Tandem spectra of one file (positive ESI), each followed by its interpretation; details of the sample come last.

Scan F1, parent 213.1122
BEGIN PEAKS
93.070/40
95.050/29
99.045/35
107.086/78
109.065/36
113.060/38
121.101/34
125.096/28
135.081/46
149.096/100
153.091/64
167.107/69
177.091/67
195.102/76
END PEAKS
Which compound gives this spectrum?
Composition C11H17O4+; not identified further. Retention time: 252 s.
Peaks:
  93.070: C7H9+
  95.050: C6H7O+
  99.045: C5H7O2+
  107.086: C8H11+
  109.065: C7H9O+
  113.060: C6H9O2+
  125.096: C8H13O+ loss of C3H4O3
  153.091: C9H13O2+ loss of C2H4O2
  167.107: C10H15O2+ loss of CH2O2
  177.091: C11H13O2+ loss of 2 H2O
  195.102: C11H15O3+ loss of H2O

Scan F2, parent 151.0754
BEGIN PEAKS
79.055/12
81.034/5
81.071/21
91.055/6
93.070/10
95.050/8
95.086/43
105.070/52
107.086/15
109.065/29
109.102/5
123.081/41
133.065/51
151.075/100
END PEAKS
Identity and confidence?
Composition C9H11O2+; not identified further. Retention time: 252 s.
Peaks:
  79.055: C6H7+ loss of C3H4O2
  81.034: C5H5O+ loss of C4H6O
  81.071: C6H9+ loss of C3H2O2
  91.055: C7H7+ loss of C2H4O2
  93.070: C7H9+ loss of C2H2O2
  95.050: C6H7O+ loss of C3H4O
  95.086: C7H11+ loss of C2O2
  105.070: C8H9+ loss of CH2O2
  107.086: C8H11+ loss of CO2
  109.065: C7H9O+ loss of C2H2O
  133.065: C9H9O+ loss of H2O
  151.075: precursor

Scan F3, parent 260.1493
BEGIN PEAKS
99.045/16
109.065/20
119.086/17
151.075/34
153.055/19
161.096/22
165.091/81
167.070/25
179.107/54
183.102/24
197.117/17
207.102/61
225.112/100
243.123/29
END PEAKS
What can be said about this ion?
Ion C12H22NO5+, likely [M+NH4]+ of C12H18O5; structure open. Retention time: 251 s.
Peaks:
  99.045: C5H7O2+
  109.065: C7H9O+
  119.086: C9H11+
  151.075: C9H11O2+
  161.096: C11H13O+ loss of CH9NO4
  165.091: C10H13O2+ loss of C2H9NO3
  167.070: C9H11O3+ loss of C3H11NO2
  179.107: C11H15O2+ loss of CH7NO3
  183.102: C10H15O3+ loss of C2H7NO2
  197.117: C11H17O3+ loss of CH5NO2
  207.102: C12H15O3+ loss of 2 H2O + NH3
  225.112: C12H17O4+ loss of H2O + NH3
  243.123: C12H19O5+ loss of NH3

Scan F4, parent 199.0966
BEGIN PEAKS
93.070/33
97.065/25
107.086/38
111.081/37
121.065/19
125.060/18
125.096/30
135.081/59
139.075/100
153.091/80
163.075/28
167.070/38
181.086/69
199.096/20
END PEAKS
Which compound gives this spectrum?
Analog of Hydroxyphenyllactic acid (O=C(O)C(O)Cc1ccc(O)cc1); mass difference +16.0313, +CH4. Formula C10H14O4, [M+H]+. The scaffold is a hypothesis. Retention time: 247 s.
Peaks:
  93.070: C7H9+
  97.065: C6H9O+
  107.086: C8H11+ loss of C2H4O4
  111.081: C7H11O+ loss of C3H4O3
  121.065: C8H9O+ loss of C2H6O3
  125.096: C8H13O+ loss of C2H2O3
  139.075: C8H11O2+ loss of C2H4O2
  153.091: C9H13O2+ loss of CH2O2
  163.075: C10H11O2+ loss of 2 H2O
  181.086: C10H13O3+ loss of H2O
  199.096: precursor

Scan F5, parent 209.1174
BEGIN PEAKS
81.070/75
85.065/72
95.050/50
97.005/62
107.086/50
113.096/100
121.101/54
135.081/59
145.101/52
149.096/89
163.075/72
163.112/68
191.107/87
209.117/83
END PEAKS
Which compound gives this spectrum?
Composition C12H17O3+; not identified further. Retention time: 249 s.
Peaks:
  81.070: C6H9+
  85.065: C5H9O+
  95.050: C6H7O+
  107.086: C8H11+
  113.096: C7H13O+ loss of C5H4O2
  145.101: C11H13+ loss of CH2O2 + H2O
  163.075: C10H11O2+ loss of C2H6O
  163.112: C11H15O+ loss of CH2O2
  191.107: C12H15O2+ loss of H2O
  209.117: precursor

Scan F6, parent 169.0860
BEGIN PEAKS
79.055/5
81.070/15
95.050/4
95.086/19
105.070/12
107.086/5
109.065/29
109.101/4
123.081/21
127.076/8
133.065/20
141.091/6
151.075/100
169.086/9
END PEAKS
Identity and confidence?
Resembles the [M+H]+ spectrum of Terrein (CC=CC1=CC(=O)C(O)C1O, m/z 155.0703); the precursor differs by +CH2. Formula C9H12O3, [M+H]+. Probably one more CH2 (methylated form or homolog); the site is not known. The link is tentative. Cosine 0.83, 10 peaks. Retention time: 246 s.
Peaks:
  79.055: C6H7+ loss of C3H6O3
  81.070: C6H9+ loss of C3H4O3
  95.050: C6H7O+ loss of C3H6O2
  95.086: C7H11+ loss of C2H2O3
  105.070: C8H9+ loss of CH2O2 + H2O
  107.086: C8H11+ loss of CH2O3
  109.065: C7H9O+ loss of C2H4O2
  127.076: C7H11O2+ loss of C2H2O
  133.065: C9H9O+ loss of 2 H2O
  141.091: C8H13O2+ loss of CO
  151.075: C9H11O2+ loss of H2O
  169.086: precursor

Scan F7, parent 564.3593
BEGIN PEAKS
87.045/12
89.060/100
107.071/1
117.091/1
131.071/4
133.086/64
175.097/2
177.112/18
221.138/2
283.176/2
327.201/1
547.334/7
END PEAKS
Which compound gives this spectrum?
C24H50O13, seen as [M+NH4]+. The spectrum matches dodecaethylene glycol, OCCOCCOCCOCCOCCOCCOCCOCCOCCOCCOCCOCCO (MSI level 2). Class: Organic oxygen compounds > Organooxygen compounds. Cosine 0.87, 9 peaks. Retention time: 251 s.
Peaks:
  87.045: C4H7O2+
  89.060: C4H9O2+ (*CCOCCO)
  117.091: C6H13O2+
  131.071: C6H11O3+
  175.097: C8H15O4+
  177.112: C8H17O4+ (*CCOCCOCCOCCO)
  221.138: C10H21O5+ (*CCOCCOCCOCCOCCO)
  547.334: C24H51O13+ loss of NH3

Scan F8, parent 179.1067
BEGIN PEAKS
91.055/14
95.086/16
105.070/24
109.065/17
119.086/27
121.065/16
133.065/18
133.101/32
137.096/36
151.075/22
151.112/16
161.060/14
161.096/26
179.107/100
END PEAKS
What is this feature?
Composition C11H15O2+; not identified further. Retention time: 250 s.
Peaks:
  91.055: C7H7+ loss of C4H8O2
  95.086: C7H11+ loss of C4H4O2
  105.070: C8H9+ loss of C3H6O2
  109.065: C7H9O+ loss of C4H6O
  119.086: C9H11+ loss of C2H4O2
  121.065: C8H9O+ loss of C3H6O
  133.065: C9H9O+ loss of C2H6O
  151.075: C9H11O2+ loss of C2H4
  151.112: C10H15O+ loss of CO
  161.096: C11H13O+ loss of H2O
  179.107: precursor

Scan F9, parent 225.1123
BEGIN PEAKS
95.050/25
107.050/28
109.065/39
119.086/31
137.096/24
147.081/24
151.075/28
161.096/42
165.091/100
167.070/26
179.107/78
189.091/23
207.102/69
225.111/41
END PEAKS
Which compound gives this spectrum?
Composition C12H17O4+; not identified further. Retention time: 250 s.
Peaks:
  95.050: C6H7O+
  107.050: C7H7O+
  109.065: C7H9O+
  119.086: C9H11+
  147.081: C10H11O+ loss of C2H6O3
  151.075: C9H11O2+ loss of C3H6O2
  161.096: C11H13O+ loss of CH2O2 + H2O
  165.091: C10H13O2+ loss of C2H4O2
  167.070: C9H11O3+ loss of C3H6O
  179.107: C11H15O2+ loss of CH2O2
  189.091: C12H13O2+ loss of 2 H2O
  207.102: C12H15O3+ loss of H2O
  225.111: precursor

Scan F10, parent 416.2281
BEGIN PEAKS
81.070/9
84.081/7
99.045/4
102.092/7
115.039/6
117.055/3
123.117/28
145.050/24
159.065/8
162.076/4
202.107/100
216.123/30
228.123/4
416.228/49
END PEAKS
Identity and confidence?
Ion C20H34NO8+, likely [M+H]+ of C20H33NO8; structure open. Retention time: 246 s.
Peaks:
  81.070: C6H9+
  84.081: C5H10N+
  99.045: C5H7O2+
  102.092: C5H12NO+
  115.039: C5H7O3+
  123.117: C9H15+
  145.050: C6H9O4+
  159.065: C7H11O4+
  162.076: C6H12NO4+
  202.107: C9H16NO4+
  216.123: C10H18NO4+
  228.123: C11H18NO4+
  416.228: precursor

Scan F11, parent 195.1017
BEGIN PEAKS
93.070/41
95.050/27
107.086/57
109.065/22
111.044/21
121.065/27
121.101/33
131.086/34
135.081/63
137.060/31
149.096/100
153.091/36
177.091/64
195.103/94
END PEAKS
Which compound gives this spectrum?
Composition C11H15O3+; not identified further. Retention time: 248 s.
Peaks:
  93.070: C7H9+
  95.050: C6H7O+
  107.086: C8H11+ loss of C3H4O3
  109.065: C7H9O+ loss of C4H6O2
  111.044: C6H7O2+ loss of C5H8O
  121.065: C8H9O+ loss of C3H6O2
  131.086: C10H11+ loss of CH2O2 + H2O
  137.060: C8H9O2+ loss of C3H6O
  153.091: C9H13O2+ loss of C2H2O
  177.091: C11H13O2+ loss of H2O
  195.103: precursor

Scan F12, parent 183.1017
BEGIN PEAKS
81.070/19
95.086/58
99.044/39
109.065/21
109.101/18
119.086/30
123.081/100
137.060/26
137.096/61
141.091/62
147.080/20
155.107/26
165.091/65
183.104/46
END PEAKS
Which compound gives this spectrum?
Composition C10H15O3+; not identified further. Retention time: 247 s.
Peaks:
  81.070: C6H9+
  95.086: C7H11+ loss of C3H4O3
  99.044: C5H7O2+ loss of C5H8O
  109.065: C7H9O+ loss of C3H6O2
  109.101: C8H13+ loss of C2H2O3
  119.086: C9H11+ loss of CH2O2 + H2O
  137.060: C8H9O2+ loss of C2H6O
  141.091: C8H13O2+ loss of C2H2O
  147.080: C10H11O+ loss of 2 H2O
  155.107: C9H15O2+ loss of CO
  165.091: C10H13O2+ loss of H2O
  183.104: precursor

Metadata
Source given for the study: Lingulodinium
Acquired on: Q Exactive
Material: sea spray aerosol (PPL extracted)
Method: positive mode
Setting: coastal pier, red tide bloom
Title: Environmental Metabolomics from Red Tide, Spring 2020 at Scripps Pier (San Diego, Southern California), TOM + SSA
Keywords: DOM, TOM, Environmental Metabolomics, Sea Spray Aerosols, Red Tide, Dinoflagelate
